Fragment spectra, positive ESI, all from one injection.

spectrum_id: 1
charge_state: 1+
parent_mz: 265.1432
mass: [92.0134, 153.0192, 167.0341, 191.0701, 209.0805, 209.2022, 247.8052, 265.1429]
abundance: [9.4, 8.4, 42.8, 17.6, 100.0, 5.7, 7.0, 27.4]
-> Likely formula C15H20O4 ([M+H]+, ion C15H21O4+). tR 26.2 min.
Fragment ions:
- 265.1429 C15H21O4+ (precursor)
- 209.0805 C11H13O4+ loss of C4H8
- 191.0701 C11H11O3+ loss of C4H10O
- 167.0341 C8H7O4+ loss of C7H14
- 153.0192 C7H5O4+
Possible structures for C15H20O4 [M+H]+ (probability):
- CC(C)=CCc1c(O)cc(O)c(C(=O)C(C)C)c1O (34%)
- CC(C)=CCC1=C(O)C(=O)C(C(=O)CC(C)C)=C1O (7%)
- something else (59%)

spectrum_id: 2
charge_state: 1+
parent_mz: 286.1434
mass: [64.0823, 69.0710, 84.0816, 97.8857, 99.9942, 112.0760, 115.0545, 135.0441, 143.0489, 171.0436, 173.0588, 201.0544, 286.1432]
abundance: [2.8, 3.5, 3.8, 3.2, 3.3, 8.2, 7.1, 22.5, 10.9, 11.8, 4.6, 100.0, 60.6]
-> [M+H]+, C17H19NO3, O=C(C=CC=Cc1ccc2c(c1)OCO2)N1CCCCC1, Piperine [level 2]. tR 26.5 min.
Fragment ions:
- 286.1432 C17H20NO3+ (precursor)
- 201.0544 C12H9O3+ (piece *C(=O)C=CC=Cc1ccc2c(c1)OCO2)
- 171.0436 C11H7O2+
- 143.0489 C10H7O+
- 135.0441 C8H7O2+
- 115.0545 C9H7+
- 112.0760 C6H10NO+ (piece *C(=O)N1CCCCC1)
- 84.0816 C5H10N+ tetrahydropyridinium (piperidine type)
- 69.0710 C5H9+

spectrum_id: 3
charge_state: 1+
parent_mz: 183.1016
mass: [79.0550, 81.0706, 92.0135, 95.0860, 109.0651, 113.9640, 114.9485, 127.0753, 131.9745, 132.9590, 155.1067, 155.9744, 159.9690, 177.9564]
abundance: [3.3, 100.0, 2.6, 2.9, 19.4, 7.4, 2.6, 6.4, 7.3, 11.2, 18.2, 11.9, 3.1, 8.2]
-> Ion formula C10H15O3+; adduct and structure open. tR 26.6 min.
Fragment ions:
- 155.1067 C9H15O2+ loss of CO
- 127.0753 C7H11O2+ loss of C3H4O
- 109.0651 C7H9O+ loss of C3H6O2
- 81.0706 C6H9+

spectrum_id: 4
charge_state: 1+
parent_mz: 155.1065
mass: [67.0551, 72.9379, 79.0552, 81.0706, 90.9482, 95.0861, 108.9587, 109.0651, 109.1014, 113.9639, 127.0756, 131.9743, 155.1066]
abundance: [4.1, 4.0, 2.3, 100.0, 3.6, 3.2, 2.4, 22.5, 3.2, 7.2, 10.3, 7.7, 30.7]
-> Ion formula C9H15O2+; adduct and structure open. tR 26.7 min.
Fragment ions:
- 155.1066 C9H15O2+ (precursor)
- 127.0756 C7H11O2+ loss of C2H4
- 109.0651 C7H9O+ loss of C2H6O
- 81.0706 C6H9+ loss of C3H6O2
- 67.0551 C5H7+ loss of C4H8O2

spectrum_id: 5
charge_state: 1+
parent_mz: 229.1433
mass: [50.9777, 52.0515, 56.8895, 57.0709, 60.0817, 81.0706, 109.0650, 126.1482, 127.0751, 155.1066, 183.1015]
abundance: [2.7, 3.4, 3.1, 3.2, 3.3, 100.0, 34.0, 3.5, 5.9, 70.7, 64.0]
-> Likely formula C12H20O4 ([M+H]+, ion C12H21O4+). tR 26.8 min.
Fragment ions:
- 183.1015 C10H15O3+ loss of C2H6O
- 155.1066 C9H15O2+ loss of C3H6O2
- 127.0751 C7H11O2+
- 109.0650 C7H9O+
- 81.0706 C6H9+
Possible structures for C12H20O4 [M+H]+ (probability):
- diethyl cyclohexane-1,4-dicarboxylate, CCOC(=O)C1CCC(C(=O)OCC)CC1 (7%)
- Diethyl hexahydrophthalate, CCOC(=O)C1CCCCC1C(=O)OCC (6%)
- diethyl cyclohexane-1,3-dicarboxylate, CCOC(=O)C1CCCC(C(=O)OCC)C1 (5%)
- something else (82%)

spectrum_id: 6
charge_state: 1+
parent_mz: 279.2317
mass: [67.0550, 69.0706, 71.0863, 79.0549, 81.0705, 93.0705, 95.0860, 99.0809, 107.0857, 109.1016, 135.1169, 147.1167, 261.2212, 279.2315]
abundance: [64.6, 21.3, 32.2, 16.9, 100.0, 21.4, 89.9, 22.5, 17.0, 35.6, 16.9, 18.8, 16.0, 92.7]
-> Ion formula C18H31O2+; adduct and structure open. Likely class: Fatty Acyls. tR 27.0 min.
Fragment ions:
- 279.2315 C18H31O2+ (precursor)
- 261.2212 C18H29O+ loss of H2O
- 147.1167 C11H15+
- 135.1169 C10H15+
- 109.1016 C8H13+
- 107.0857 C8H11+
- 99.0809 C6H11O+
- 95.0860 C7H11+
- 93.0705 C7H9+
- 81.0705 C6H9+
- 79.0549 C6H7+
- 71.0863 C5H11+
- 69.0706 C5H9+
- 67.0550 C5H7+

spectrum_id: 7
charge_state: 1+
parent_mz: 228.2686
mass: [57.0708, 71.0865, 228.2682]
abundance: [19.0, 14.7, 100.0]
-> Ion formula C15H34N+; adduct and structure open. Likely class: Organonitrogen compounds. tR 27.5 min.
Fragment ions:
- 228.2682 C15H34N+ (precursor)
- 71.0865 C5H11+
- 57.0708 C4H9+

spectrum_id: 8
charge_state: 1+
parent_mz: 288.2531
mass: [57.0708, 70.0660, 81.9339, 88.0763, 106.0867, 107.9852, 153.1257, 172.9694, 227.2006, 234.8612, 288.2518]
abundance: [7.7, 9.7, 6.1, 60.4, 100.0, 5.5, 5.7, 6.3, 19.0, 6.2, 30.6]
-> Lauryl diethanolamide, C16H33NO3, [M+H]+, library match (level 2). SMILES CCCCCCCCCCCC(=O)N(CCO)CCO The spectrum does not place double bonds or branches. tR 27.8 min.
Fragment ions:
- 288.2518 C16H34NO3+ (precursor)
- 227.2006 C14H27O2+ loss of C2H7NO
- 106.0867 C4H12NO2+
- 88.0763 C4H10NO+
- 70.0660 C4H8N+
- 57.0708 C4H9+

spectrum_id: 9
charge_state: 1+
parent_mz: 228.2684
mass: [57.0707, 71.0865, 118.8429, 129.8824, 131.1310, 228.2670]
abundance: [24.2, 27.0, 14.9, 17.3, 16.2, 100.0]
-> Ion formula C15H34N+; adduct and structure open. tR 28.2 min.
Fragment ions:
- 228.2670 C15H34N+ (precursor)
- 71.0865 C5H11+
- 57.0707 C4H9+

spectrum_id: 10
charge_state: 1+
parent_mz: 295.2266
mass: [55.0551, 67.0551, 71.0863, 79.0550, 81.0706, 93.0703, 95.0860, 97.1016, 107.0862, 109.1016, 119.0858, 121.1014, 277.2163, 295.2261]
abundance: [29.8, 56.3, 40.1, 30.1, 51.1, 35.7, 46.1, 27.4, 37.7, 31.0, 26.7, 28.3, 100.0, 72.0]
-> Ion formula C18H31O3+; adduct and structure open. tR 28.2 min.
Fragment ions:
- 295.2261 C18H31O3+ (precursor)
- 277.2163 C18H29O2+ loss of H2O
- 121.1014 C9H13+
- 119.0858 C9H11+
- 109.1016 C8H13+
- 107.0862 C8H11+
- 97.1016 C7H13+
- 95.0860 C7H11+
- 93.0703 C7H9+
- 81.0706 C6H9+
- 79.0550 C6H7+
- 71.0863 C5H11+
- 67.0551 C5H7+
- 55.0551 C4H7+

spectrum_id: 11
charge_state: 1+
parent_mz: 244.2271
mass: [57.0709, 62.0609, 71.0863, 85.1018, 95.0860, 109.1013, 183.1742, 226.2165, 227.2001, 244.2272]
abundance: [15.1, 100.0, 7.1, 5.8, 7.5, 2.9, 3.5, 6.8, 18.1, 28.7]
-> [M+H]+ of C14H29NO2: N-lauroylethanolamine, CCCCCCCCCCCC(=O)NCCO, or an isomer much like it. Likely class: Organonitrogen compounds. tR 28.9 min.
Fragment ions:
- 244.2272 C14H30NO2+ (precursor)
- 226.2165 C14H28NO+ loss of H2O
- 95.0860 C7H11+
- 85.1018 C6H13+
- 71.0863 C5H11+
- 62.0609 C2H8NO+
- 57.0709 C4H9+
Possible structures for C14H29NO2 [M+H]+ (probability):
- N-lauroylethanolamine, CCCCCCCCCCCC(=O)NCCO (93%)
- something else (7%)

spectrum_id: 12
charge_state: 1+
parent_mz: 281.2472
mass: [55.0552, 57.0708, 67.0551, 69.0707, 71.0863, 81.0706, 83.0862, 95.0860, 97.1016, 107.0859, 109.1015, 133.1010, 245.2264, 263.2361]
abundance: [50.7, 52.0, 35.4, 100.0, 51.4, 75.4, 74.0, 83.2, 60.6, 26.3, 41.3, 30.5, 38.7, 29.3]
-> Ion formula C18H33O2+; adduct and structure open. tR 29.2 min.
Fragment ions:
- 245.2264 C18H29+ loss of 2 H2O
- 133.1010 C10H13+
- 109.1015 C8H13+
- 107.0859 C8H11+
- 97.1016 C7H13+
- 95.0860 C7H11+
- 83.0862 C6H11+
- 81.0706 C6H9+
- 71.0863 C5H11+
- 69.0707 C5H9+
- 67.0551 C5H7+
- 57.0708 C4H9+
- 55.0552 C4H7+

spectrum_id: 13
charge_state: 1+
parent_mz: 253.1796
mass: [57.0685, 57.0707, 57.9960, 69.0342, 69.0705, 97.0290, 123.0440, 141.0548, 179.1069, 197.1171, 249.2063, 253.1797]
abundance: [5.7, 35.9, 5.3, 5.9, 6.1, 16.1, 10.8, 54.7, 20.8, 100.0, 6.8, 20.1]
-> Likely formula C15H24O3 ([M+H]+, ion C15H25O3+). tR 29.3 min.
Fragment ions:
- 253.1797 C15H25O3+ (precursor)
- 197.1171 C11H17O3+ loss of C4H8
- 179.1069 C11H15O2+ loss of C4H10O
- 141.0548 C7H9O3+
- 123.0440 C7H7O2+
- 97.0290 C5H5O2+
- 69.0705 C5H9+
- 69.0342 C4H5O+
- 57.0707 C4H9+
Possible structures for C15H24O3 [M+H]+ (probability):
- 5,7-ditert-butyl-8-oxabicyclo[3.2.1]octane-3,6-dione, CC(C)(C)C1C(=O)C2(C(C)(C)C)CC(=O)CC1O2 (9%)
- CC(C)(C)CC(=O)C=CC=CC(=O)OC(C)(C)C (in silico) (4%)
- something else (87%)

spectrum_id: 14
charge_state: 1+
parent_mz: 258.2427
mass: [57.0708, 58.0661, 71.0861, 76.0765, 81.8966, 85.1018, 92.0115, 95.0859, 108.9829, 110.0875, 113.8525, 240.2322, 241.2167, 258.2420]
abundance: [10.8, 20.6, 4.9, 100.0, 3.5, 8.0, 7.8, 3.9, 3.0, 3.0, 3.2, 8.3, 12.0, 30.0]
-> Likely formula C15H31NO2 ([M+H]+, ion C15H32NO2+). Likely class: Fatty Acyls. tR 29.7 min.
Fragment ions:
- 258.2420 C15H32NO2+ (precursor)
- 241.2167 C15H29O2+ loss of NH3
- 240.2322 C15H30NO+ loss of H2O
- 85.1018 C6H13+
- 76.0765 C3H10NO+
- 71.0861 C5H11+
- 58.0661 C3H8N+
- 57.0708 C4H9+
Possible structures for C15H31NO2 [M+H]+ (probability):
- Lauric isopropanolamide, CCCCCCCCCCCC(=O)NCC(C)O (30%)
- N-(3-hydroxypropyl)dodecanamide, CCCCCCCCCCCC(=O)NCCCO (3%)
- something else (67%)

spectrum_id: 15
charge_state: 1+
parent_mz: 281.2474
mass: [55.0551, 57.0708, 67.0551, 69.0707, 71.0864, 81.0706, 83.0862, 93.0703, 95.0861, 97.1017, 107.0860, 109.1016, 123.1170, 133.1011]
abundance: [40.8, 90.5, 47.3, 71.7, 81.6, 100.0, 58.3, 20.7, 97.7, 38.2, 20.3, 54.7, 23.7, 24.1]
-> Ion formula C18H33O2+; adduct and structure open. tR 29.9 min.
Fragment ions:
- 133.1011 C10H13+
- 123.1170 C9H15+
- 109.1016 C8H13+
- 107.0860 C8H11+
- 97.1017 C7H13+
- 95.0861 C7H11+
- 93.0703 C7H9+
- 83.0862 C6H11+
- 81.0706 C6H9+
- 71.0864 C5H11+
- 69.0707 C5H9+
- 67.0551 C5H7+
- 57.0708 C4H9+
- 55.0551 C4H7+
Possible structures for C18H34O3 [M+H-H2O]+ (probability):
- 10-Oxooctadecanoic acid, CCCCCCCCC(=O)CCCCCCCCC(=O)O (30%)
- FA 18:1+1O, CCCCCCCCC1OC1CCCCCCCC(=O)O (3%)
- something else (67%)

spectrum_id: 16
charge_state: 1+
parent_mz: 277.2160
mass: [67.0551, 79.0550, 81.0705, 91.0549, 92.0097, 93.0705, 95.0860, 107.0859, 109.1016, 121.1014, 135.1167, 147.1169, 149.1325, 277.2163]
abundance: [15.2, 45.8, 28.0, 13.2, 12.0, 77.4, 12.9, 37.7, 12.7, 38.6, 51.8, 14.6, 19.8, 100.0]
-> Ion formula C18H29O2+; adduct and structure open. tR 30.0 min.
Fragment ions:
- 277.2163 C18H29O2+ (precursor)
- 149.1325 C11H17+
- 147.1169 C11H15+
- 135.1167 C10H15+
- 121.1014 C9H13+
- 109.1016 C8H13+
- 107.0859 C8H11+
- 95.0860 C7H11+
- 93.0705 C7H9+
- 91.0549 C7H7+
- 81.0705 C6H9+
- 79.0550 C6H7+
- 67.0551 C5H7+

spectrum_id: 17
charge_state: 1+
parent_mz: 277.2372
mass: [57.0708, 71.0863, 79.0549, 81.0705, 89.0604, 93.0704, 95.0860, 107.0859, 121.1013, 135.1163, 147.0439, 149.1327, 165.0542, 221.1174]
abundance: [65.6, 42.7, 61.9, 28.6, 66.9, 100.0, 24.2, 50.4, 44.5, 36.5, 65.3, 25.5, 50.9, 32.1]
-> Likely formula C15H32O4 ([M+H]+, ion C15H33O4+). tR 30.2 min.
Fragment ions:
- 149.1327 C11H17+
- 135.1163 C10H15+
- 121.1013 C9H13+
- 107.0859 C8H11+
- 95.0860 C7H11+
- 93.0704 C7H9+
- 81.0705 C6H9+
- 79.0549 C6H7+
- 71.0863 C5H11+
- 57.0708 C4H9+

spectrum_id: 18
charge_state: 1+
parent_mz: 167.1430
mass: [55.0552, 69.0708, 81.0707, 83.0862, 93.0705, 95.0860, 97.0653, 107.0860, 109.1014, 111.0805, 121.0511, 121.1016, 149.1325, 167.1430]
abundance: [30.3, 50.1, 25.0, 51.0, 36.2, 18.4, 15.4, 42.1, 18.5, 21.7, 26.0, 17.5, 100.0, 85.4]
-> Ion formula C11H19O+; adduct and structure open. tR 30.2 min.
Fragment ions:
- 167.1430 C11H19O+ (precursor)
- 149.1325 C11H17+ loss of H2O
- 121.1016 C9H13+ loss of C2H6O
- 111.0805 C7H11O+ loss of C4H8
- 109.1014 C8H13+ loss of C3H6O
- 107.0860 C8H11+ loss of C3H8O
- 97.0653 C6H9O+ loss of C5H10
- 95.0860 C7H11+ loss of C4H8O
- 93.0705 C7H9+ loss of C4H10O
- 83.0862 C6H11+ loss of C5H8O
- 81.0707 C6H9+ loss of C5H10O
- 69.0708 C5H9+ loss of C6H10O
- 55.0552 C4H7+

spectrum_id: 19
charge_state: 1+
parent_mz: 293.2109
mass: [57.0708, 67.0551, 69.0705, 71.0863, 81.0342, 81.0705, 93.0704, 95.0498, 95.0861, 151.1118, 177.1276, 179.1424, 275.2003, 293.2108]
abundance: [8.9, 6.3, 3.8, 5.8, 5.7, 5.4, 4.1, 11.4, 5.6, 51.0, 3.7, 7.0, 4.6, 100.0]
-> Ion formula C18H29O3+; adduct and structure open. tR 30.3 min.
Fragment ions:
- 293.2108 C18H29O3+ (precursor)
- 177.1276 C12H17O+
- 151.1118 C10H15O+
- 95.0861 C7H11+
- 95.0498 C6H7O+
- 93.0704 C7H9+
- 81.0705 C6H9+
- 81.0342 C5H5O+
- 71.0863 C5H11+
- 69.0705 C5H9+
- 67.0551 C5H7+
- 57.0708 C4H9+

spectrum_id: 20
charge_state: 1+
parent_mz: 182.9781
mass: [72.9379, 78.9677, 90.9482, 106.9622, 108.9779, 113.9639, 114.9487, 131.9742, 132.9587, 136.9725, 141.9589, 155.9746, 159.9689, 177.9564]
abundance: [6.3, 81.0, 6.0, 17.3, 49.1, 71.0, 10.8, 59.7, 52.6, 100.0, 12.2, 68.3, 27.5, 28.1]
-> Likely formula C4H6O4S2 ([M+H]+, ion C4H7O4S2+). tR 30.4 min.
Fragment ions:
- 136.9725 C3H5O2S2+ loss of CH2O2
- 132.9587 C3HO4S+ loss of CH6S
- 108.9779 C2H5OS2+ loss of C2H2O3
- 106.9622 C2H3OS2+ loss of C2H4O3
- 78.9677 CH3S2+
Possible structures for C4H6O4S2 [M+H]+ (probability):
- 2-(carboxymethyldisulfanyl)acetic acid, O=C(O)CSSCC(=O)O (56%)
- something else (44%)

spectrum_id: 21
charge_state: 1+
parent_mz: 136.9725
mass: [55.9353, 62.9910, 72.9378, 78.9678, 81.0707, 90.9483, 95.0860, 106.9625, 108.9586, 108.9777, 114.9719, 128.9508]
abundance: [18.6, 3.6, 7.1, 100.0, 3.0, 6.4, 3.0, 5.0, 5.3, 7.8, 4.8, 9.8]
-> Ion formula C3H5O2S2+; adduct and structure open. Possibly formed in the source. tR 30.4 min.
Fragment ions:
- 108.9777 C2H5OS2+ loss of CO
- 106.9625 C2H3OS2+ loss of CH2O
- 78.9678 CH3S2+ loss of C2H2O2

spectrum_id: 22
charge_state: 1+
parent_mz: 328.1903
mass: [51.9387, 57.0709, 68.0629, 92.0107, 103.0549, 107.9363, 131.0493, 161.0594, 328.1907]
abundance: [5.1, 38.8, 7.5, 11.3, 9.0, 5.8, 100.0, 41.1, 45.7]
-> Ion formula C20H26NO3+; adduct and structure open. tR 30.6 min.
Fragment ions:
- 328.1907 C20H26NO3+ (precursor)
- 161.0594 C10H9O2+
- 131.0493 C9H7O+
- 103.0549 C8H7+
- 57.0709 C4H9+

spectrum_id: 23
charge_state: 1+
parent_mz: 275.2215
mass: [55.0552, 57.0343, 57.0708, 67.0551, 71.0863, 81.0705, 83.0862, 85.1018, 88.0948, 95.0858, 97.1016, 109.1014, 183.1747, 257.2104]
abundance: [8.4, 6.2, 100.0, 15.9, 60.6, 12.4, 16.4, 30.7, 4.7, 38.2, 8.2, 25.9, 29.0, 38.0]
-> [M+H]+ of MG 12:0, C15H30O4. tR 31.1 min.
Fragment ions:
- 183.1747 C12H23O+ loss of C3H8O3
- 109.1014 C8H13+
- 97.1016 C7H13+
- 95.0858 C7H11+
- 85.1018 C6H13+
- 83.0862 C6H11+
- 81.0705 C6H9+
- 71.0863 C5H11+
- 67.0551 C5H7+
- 57.0708 C4H9+
- 57.0343 C3H5O+
- 55.0552 C4H7+

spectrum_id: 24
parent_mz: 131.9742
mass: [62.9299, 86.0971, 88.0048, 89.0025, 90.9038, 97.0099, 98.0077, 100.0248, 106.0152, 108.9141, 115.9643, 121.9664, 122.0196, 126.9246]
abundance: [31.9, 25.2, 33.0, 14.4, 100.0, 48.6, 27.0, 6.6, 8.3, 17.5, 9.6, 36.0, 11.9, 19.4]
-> Unknown. tR 31.2 min.

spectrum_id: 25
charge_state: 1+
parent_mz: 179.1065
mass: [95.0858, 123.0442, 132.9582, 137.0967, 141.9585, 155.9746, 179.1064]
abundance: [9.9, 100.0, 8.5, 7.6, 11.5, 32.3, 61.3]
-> Likely formula C11H14O2 ([M+H]+, ion C11H15O2+). tR 31.6 min.
Fragment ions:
- 179.1064 C11H15O2+ (precursor)
- 137.0967 C9H13O+ loss of C2H2O
- 123.0442 C7H7O2+ loss of C4H8
- 95.0858 C7H11+ loss of C4H4O2
Possible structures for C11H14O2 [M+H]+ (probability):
- Butyl benzoate, CCCCOC(=O)c1ccccc1 (5%)
- Isobutyl benzoate, CC(C)COC(=O)c1ccccc1 (4%)
- 4-(3-methylbut-3-enyl)benzene-1,2-diol, C=C(C)CCc1ccc(O)c(O)c1 (3%)
- CC1(C)CCc2cc(O)ccc2O1 (3%)
- something else (85%)

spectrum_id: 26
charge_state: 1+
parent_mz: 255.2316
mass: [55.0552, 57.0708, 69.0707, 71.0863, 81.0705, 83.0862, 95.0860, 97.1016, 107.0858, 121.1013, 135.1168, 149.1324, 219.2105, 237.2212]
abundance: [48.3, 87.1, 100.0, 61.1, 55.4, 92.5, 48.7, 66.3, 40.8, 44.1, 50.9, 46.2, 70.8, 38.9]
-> Ion formula C16H31O2+; adduct and structure open. tR 31.6 min.
Fragment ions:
- 237.2212 C16H29O+ loss of H2O
- 219.2105 C16H27+ loss of 2 H2O
- 135.1168 C10H15+
- 121.1013 C9H13+
- 107.0858 C8H11+
- 97.1016 C7H13+
- 95.0860 C7H11+
- 83.0862 C6H11+
- 81.0705 C6H9+
- 71.0863 C5H11+
- 69.0707 C5H9+
- 57.0708 C4H9+
- 55.0552 C4H7+

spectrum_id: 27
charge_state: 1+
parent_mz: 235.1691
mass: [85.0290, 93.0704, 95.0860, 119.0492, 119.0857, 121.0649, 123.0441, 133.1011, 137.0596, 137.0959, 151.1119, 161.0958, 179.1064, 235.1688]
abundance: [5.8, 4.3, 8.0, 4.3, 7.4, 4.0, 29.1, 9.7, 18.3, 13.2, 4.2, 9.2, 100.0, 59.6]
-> Ion formula C15H23O2+; adduct and structure open. tR 31.7 min.
Fragment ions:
- 235.1688 C15H23O2+ (precursor)
- 179.1064 C11H15O2+ loss of C4H8
- 161.0958 C11H13O+ loss of C4H10O
- 151.1119 C10H15O+ loss of C5H8O
- 137.0959 C9H13O+ loss of C6H10O
- 137.0596 C8H9O2+ loss of C7H14
- 133.1011 C10H13+
- 123.0441 C7H7O2+
- 121.0649 C8H9O+
- 119.0857 C9H11+
- 119.0492 C8H7O+
- 95.0860 C7H11+
- 93.0704 C7H9+
- 85.0290 C4H5O2+

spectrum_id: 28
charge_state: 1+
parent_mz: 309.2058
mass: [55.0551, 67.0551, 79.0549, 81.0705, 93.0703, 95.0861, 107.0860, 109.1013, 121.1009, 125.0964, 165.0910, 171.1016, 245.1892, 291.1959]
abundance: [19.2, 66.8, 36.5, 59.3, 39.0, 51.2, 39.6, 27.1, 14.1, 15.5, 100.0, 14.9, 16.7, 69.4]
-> Ion formula C18H29O4+; adduct and structure open. tR 31.8 min.
Fragment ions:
- 291.1959 C18H27O3+ loss of H2O
- 171.1016 C9H15O3+
- 165.0910 C10H13O2+
- 125.0964 C8H13O+
- 121.1009 C9H13+
- 109.1013 C8H13+
- 107.0860 C8H11+
- 95.0861 C7H11+
- 93.0703 C7H9+
- 81.0705 C6H9+
- 79.0549 C6H7+
- 67.0551 C5H7+
- 55.0551 C4H7+

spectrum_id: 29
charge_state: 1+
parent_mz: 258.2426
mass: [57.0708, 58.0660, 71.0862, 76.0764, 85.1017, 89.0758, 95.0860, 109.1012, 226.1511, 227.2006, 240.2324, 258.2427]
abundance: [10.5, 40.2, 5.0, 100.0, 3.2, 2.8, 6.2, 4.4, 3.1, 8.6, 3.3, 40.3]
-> Likely formula C15H31NO2 ([M+H]+, ion C15H32NO2+). tR 31.8 min.
Fragment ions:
- 258.2427 C15H32NO2+ (precursor)
- 227.2006 C14H27O2+ loss of CH5N
- 109.1012 C8H13+
- 95.0860 C7H11+
- 76.0764 C3H10NO+
- 71.0862 C5H11+
- 58.0660 C3H8N+
- 57.0708 C4H9+
Possible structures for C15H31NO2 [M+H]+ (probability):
- Lauric isopropanolamide, CCCCCCCCCCCC(=O)NCC(C)O (30%)
- N-(3-hydroxypropyl)dodecanamide, CCCCCCCCCCCC(=O)NCCCO (3%)
- something else (67%)

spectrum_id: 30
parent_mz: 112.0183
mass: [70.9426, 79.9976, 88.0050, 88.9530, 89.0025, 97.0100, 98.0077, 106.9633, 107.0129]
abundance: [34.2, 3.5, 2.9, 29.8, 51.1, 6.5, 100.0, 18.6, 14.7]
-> No confident match or formula. tR 32.1 min.

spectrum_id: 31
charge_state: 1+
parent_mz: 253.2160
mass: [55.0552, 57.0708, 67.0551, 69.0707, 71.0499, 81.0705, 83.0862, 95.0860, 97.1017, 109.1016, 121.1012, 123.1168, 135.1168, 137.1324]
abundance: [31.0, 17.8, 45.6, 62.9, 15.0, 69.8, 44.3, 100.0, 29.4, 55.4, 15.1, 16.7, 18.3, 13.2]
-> Ion formula C16H29O2+; adduct and structure open. tR 32.2 min.
Fragment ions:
- 137.1324 C10H17+
- 135.1168 C10H15+
- 123.1168 C9H15+
- 121.1012 C9H13+
- 109.1016 C8H13+
- 97.1017 C7H13+
- 95.0860 C7H11+
- 83.0862 C6H11+
- 81.0705 C6H9+
- 71.0499 C4H7O+
- 69.0707 C5H9+
- 67.0551 C5H7+
- 57.0708 C4H9+
- 55.0552 C4H7+

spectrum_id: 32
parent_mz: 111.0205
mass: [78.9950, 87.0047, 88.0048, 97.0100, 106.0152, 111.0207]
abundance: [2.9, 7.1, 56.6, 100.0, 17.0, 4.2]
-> No annotation. tR 32.3 min.

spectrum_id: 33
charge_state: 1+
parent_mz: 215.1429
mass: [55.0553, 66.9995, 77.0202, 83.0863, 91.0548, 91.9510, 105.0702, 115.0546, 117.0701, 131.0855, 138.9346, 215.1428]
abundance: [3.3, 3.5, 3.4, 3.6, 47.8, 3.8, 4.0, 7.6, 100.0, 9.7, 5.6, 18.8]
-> Ion formula C15H19O+; adduct and structure open. tR 32.4 min.
Fragment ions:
- 215.1428 C15H19O+ (precursor)
- 131.0855 C10H11+ loss of C5H8O
- 117.0701 C9H9+ loss of C6H10O
- 115.0546 C9H7+
- 91.0548 C7H7+

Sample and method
Instrument: Q Exactive
Material: sewage sludge
Method: iterative inclusion list acquisition
Study: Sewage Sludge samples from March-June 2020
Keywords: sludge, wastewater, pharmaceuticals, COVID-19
